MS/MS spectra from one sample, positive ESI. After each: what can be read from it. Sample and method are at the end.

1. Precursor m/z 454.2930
313.2737 | 1000 C19H37O3+
314.2741 | 159
227.2004 | 141 C14H27O2+
282.2786 | 99 C18H36NO+
454.2905 | 95 C21H45NO7P+ precursor
436.2831 | 59 C21H43NO6P+ (H2O lost)
216.0620 | 58 C5H15NO6P+
393.2402 | 57 C19H38O6P+ (C2H7NO lost)
89.0588 | 34
95.0843 | 34
98.9828 | 27
85.1008 | 27
133.0854 | 25
228.2065 | 21
109.0997 | 21
-> LPE 16:0, C21H44NO7P, [M+H]+; lysophosphatidylethanolamine by its class-specific fragments. Eluted at 4.5 min.

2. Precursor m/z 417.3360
399.3269 | 1000 C27H43O2+ (H2O lost)
400.3298 | 283
417.3375 | 272 C27H45O3+ precursor
381.3177 | 211
259.2035 | 147
213.1636 | 121 C16H21+
95.0861 | 100 C7H11+
159.1154 | 90
231.1758 | 86
119.0840 | 77
229.1603 | 67
157.1032 | 58
401.3362 | 56
81.0689 | 55 C6H9+
241.1933 | 53 C18H25+
90.0904 | 50
183.1161 | 50 C14H15+
295.2425 | 50
257.1898 | 48 C18H25O+
363.3049 | 47 C27H39+ (3 H2O lost)
357.2801 | 47
415.2361 | 45
-> The ion is C27H45O3+. Class: Steroids and steroid derivatives. Confidence 1.00. Eluted at 4.9 min.
Ranked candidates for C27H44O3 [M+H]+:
  Secalciferol, C=C1CCC(O)CC1=CC=C1CCCC2(C)C1CCC2C(C)CCC(O)C(C)(C)O (0.34)
  5alpha,8alpha-epidioxycholest-6-en-3beta-ol, CC(C)CCCC(C)C1CCC2C1(C)CCC1C23C=CC2(CC(O)CCC12C)OO3 (0.09)
  DHCEO, CC(C)CCCC(C)C1CCC2C3=CC(=O)C4(O)CC(O)CCC4(C)C3CCC21C (0.09)
  other (0.48)

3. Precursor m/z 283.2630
247.2417 | 1000 C18H31+ (2 H2O lost)
265.2517 | 761 C18H33O+ (H2O lost)
83.0851 | 614 C6H11+
135.1164 | 533 C10H15+
97.1008 | 500 C7H13+
95.0852 | 444 C7H11+
121.1006 | 438 C9H13+
149.1314 | 414 C11H17+
85.1008 | 409 C6H13+
163.1474 | 406
139.1111 | 397 C9H15O+
125.0963 | 388 C8H13O+
153.1263 | 351 C10H17O+
177.1635 | 343
167.1428 | 327 C11H19O+
97.0642 | 309 C6H9O+
81.0695 | 305 C6H9+
111.1160 | 296 C8H15+
181.1587 | 288 C12H21O+
109.1007 | 283 C8H13+
111.0797 | 282 C7H11O+
191.1784 | 259
-> The ion is C18H35O2+. Confidence 1.00. Eluted at 5.3 min.

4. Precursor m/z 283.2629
247.2417 | 1000 C18H31+ (2 H2O lost)
265.2520 | 714 C18H33O+ (H2O lost)
83.0849 | 577 C6H11+
97.1012 | 558 C7H13+
85.1004 | 498 C6H13+
135.1164 | 473 C10H15+
139.1110 | 442 C9H15O+
149.1314 | 438 C11H17+
95.0851 | 412 C7H11+
163.1472 | 409
153.1269 | 364 C10H17O+
121.1004 | 363 C9H13+
125.0955 | 334 C8H13O+
167.1416 | 330
81.0697 | 322 C6H9+
111.0800 | 308 C7H11O+
107.0847 | 299 C8H11+
111.1156 | 271 C8H15+
109.1011 | 255 C8H13+
181.1591 | 254 C12H21O+
97.0648 | 247 C6H9O+
93.0696 | 236 C7H9+
-> The ion is C18H35O2+. Confidence 1.00. Eluted at 5.3 min.

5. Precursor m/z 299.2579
299.2575 | 1000 C18H35O3+ precursor
253.2530 | 518 C17H33O+ (CH2O2 lost)
99.0795 | 496 C6H11O+
83.0849 | 456 C6H11+
97.0989 | 396
240.2333 | 392
81.0695 | 366 C6H9+
95.0849 | 359 C7H11+
111.1165 | 329 C8H15+
109.1001 | 242 C8H13+
281.2472 | 224 C18H33O2+ (H2O lost)
123.1159 | 203 C9H15+
125.1314 | 185 C9H17+
135.1155 | 172
254.2568 | 165
263.2363 | 159 C18H31O+ (2 H2O lost)
235.2415 | 134 C17H31+ (CH2O2 + H2O lost)
181.1599 | 133
85.0645 | 128 C5H9O+
189.1611 | 128
151.1488 | 121 C11H19+
147.1167 | 112 C11H15+
-> The ion is C18H35O3+. Confidence 1.00. Eluted at 5.3 min.

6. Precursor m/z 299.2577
299.2576 | 1000 C18H35O3+ precursor
253.2522 | 325 C17H33O+ (CH2O2 lost)
97.1006 | 316 C7H13+
245.2243 | 241
109.1008 | 231 C8H13+
83.0856 | 205 C6H11+
281.2446 | 158
111.1162 | 149 C8H15+
297.2390 | 129
163.1472 | 120 C12H19+
240.2332 | 118
99.0800 | 114 C6H11O+
263.2377 | 114 C18H31O+ (2 H2O lost)
125.1339 | 112
85.1012 | 107 C6H13+
147.1140 | 105
254.2552 | 94
193.1562 | 93
264.2401 | 93
123.1158 | 93 C9H15+
95.0850 | 92 C7H11+
137.1323 | 85 C10H17+
-> The ion is C18H35O3+. Confidence 1.00. Eluted at 5.4 min.
Ranked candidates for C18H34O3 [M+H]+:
  FA 18:1+1O, CCCCCCCCC1OC1CCCCCCCC(=O)O (0.07)
  other (0.93)

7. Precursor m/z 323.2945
323.2947 | 1000 C21H39O2+ precursor
81.0697 | 583 C6H9+
95.0853 | 455 C7H11+
305.2840 | 370 C21H37O+ (H2O lost)
121.1009 | 359 C9H13+
109.1019 | 294 C8H13+
97.1023 | 288
87.0431 | 228 C4H7O2+
287.2736 | 214 C21H35+ (2 H2O lost)
135.1160 | 206 C10H15+
93.0691 | 173 C7H9+
83.0849 | 165 C6H11+
205.1951 | 144 C15H25+
107.0833 | 142
119.0850 | 134 C9H11+
123.1181 | 131
133.1002 | 130 C10H13+
147.1155 | 111 C11H15+
161.1331 | 105 C12H17+
91.0542 | 103 C7H7+
97.0629 | 97
321.2373 | 97
-> The ion is C21H39O2+. Confidence 1.00. Eluted at 5.4 min.

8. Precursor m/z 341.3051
95.0850 | 1000 C7H11+
81.0694 | 888 C6H9+
323.2942 | 766 C21H39O2+ (H2O lost)
121.1009 | 723 C9H13+
109.1013 | 587 C8H13+
287.2731 | 522
135.1163 | 520 C10H15+
93.0691 | 435 C7H9+
305.2837 | 367
87.0427 | 349
107.0852 | 328 C8H11+
97.1011 | 324 C7H13+
123.1167 | 297 C9H15+
147.1159 | 296 C11H15+
133.1009 | 271 C10H13+
79.0538 | 268 C6H7+
91.0530 | 267
161.1325 | 257 C12H17+
83.0858 | 236 C6H11+
324.2997 | 222
119.0853 | 218 C9H11+
149.1319 | 201 C11H17+
-> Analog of MG 18:2; mass difference -13.9793, +H2 -O. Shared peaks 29, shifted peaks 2. Likely C21H40O3, observed as [M+H]+. The formula is firmer than the structure. Eluted at 5.4 min.

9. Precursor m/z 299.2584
141.1272 | 1000 C9H17O+
299.2582 | 937 C18H35O3+ precursor
253.2530 | 705 C17H33O+ (CH2O2 lost)
245.2265 | 369 C18H29+ (3 H2O lost)
263.2372 | 361 C18H31O+ (2 H2O lost)
97.1006 | 348 C7H13+
281.2471 | 328 C18H33O2+ (H2O lost)
81.0700 | 317 C6H9+
83.0855 | 259 C6H11+
95.0855 | 235 C7H11+
111.1168 | 233 C8H15+
123.1165 | 226 C9H15+
109.1010 | 204 C8H13+
254.2573 | 163
235.2419 | 132 C17H31+ (CH2O2 + H2O lost)
133.1014 | 124 C10H13+
142.1314 | 115
107.0854 | 115 C8H11+
179.1420 | 114
151.1115 | 96 C10H15O+
165.1278 | 92
125.1320 | 80 C9H17+
-> The ion is C18H35O3+. Class: Fatty Acyls. Confidence 1.00. Eluted at 5.4 min.

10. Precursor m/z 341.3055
95.0853 | 1000 C7H11+
109.1005 | 996 C8H13+
81.0698 | 980 C6H9+
121.1013 | 961 C9H13+
323.2933 | 817 C21H39O2+ (H2O lost)
287.2724 | 792 C21H35+ (3 H2O lost)
135.1165 | 718 C10H15+
83.0854 | 629 C6H11+
97.1011 | 543 C7H13+
79.0536 | 462 C6H7+
107.0842 | 460
305.2832 | 410 C21H37O+ (2 H2O lost)
87.0439 | 404 C4H7O2+
175.1501 | 400
93.0673 | 394
147.1148 | 328
97.0660 | 316
119.0860 | 309 C9H11+
205.1937 | 245
133.1020 | 231
137.1301 | 231
123.1171 | 227 C9H15+
-> The ion is C21H41O3+. Confidence 0.99. Eluted at 5.4 min.

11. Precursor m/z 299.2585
299.2585 | 1000 C18H35O3+ precursor
141.1271 | 948 C9H17O+
253.2528 | 640 C17H33O+ (CH2O2 lost)
263.2372 | 366 C18H31O+ (2 H2O lost)
281.2474 | 330 C18H33O2+ (H2O lost)
81.0700 | 315 C6H9+
97.1011 | 315 C7H13+
83.0855 | 300 C6H11+
245.2267 | 293 C18H29+ (3 H2O lost)
111.1163 | 253 C8H15+
123.1165 | 223 C9H15+
95.0856 | 211 C7H11+
109.1004 | 184 C8H13+
107.0850 | 139 C8H11+
235.2421 | 127 C17H31+ (CH2O2 + H2O lost)
254.2569 | 118
125.1312 | 116 C9H17+
179.1439 | 97
133.1008 | 97 C10H13+
264.2405 | 92
193.1584 | 88
165.1277 | 87
-> The ion is C18H35O3+. Class: Fatty Acyls. Confidence 1.00. Eluted at 5.4 min.

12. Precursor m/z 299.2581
299.2571 | 1000 C18H35O3+ precursor
141.1268 | 904 C9H17O+
253.2527 | 697 C17H33O+ (CH2O2 lost)
245.2251 | 339 C18H29+ (3 H2O lost)
97.1011 | 326 C7H13+
81.0699 | 320 C6H9+
281.2475 | 311 C18H33O2+ (H2O lost)
263.2359 | 301 C18H31O+ (2 H2O lost)
83.0852 | 255 C6H11+
123.1164 | 245 C9H15+
95.0853 | 239 C7H11+
111.1162 | 226 C8H15+
107.0855 | 151 C8H11+
109.1006 | 141 C8H13+
133.1008 | 113 C10H13+
254.2564 | 107
125.1320 | 101 C9H17+
165.1285 | 101
142.1305 | 100
235.2443 | 99
161.1321 | 92 C12H17+
79.0546 | 89 C6H7+
-> The ion is C18H35O3+. Class: Fatty Acyls. Confidence 1.00. Eluted at 5.5 min.

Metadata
Organism or sample type: Homo sapiens
MS platform: maXis
Method: maXis QTOF LC-MS
Treatment: diet with fewer than 10 types of plants
Title: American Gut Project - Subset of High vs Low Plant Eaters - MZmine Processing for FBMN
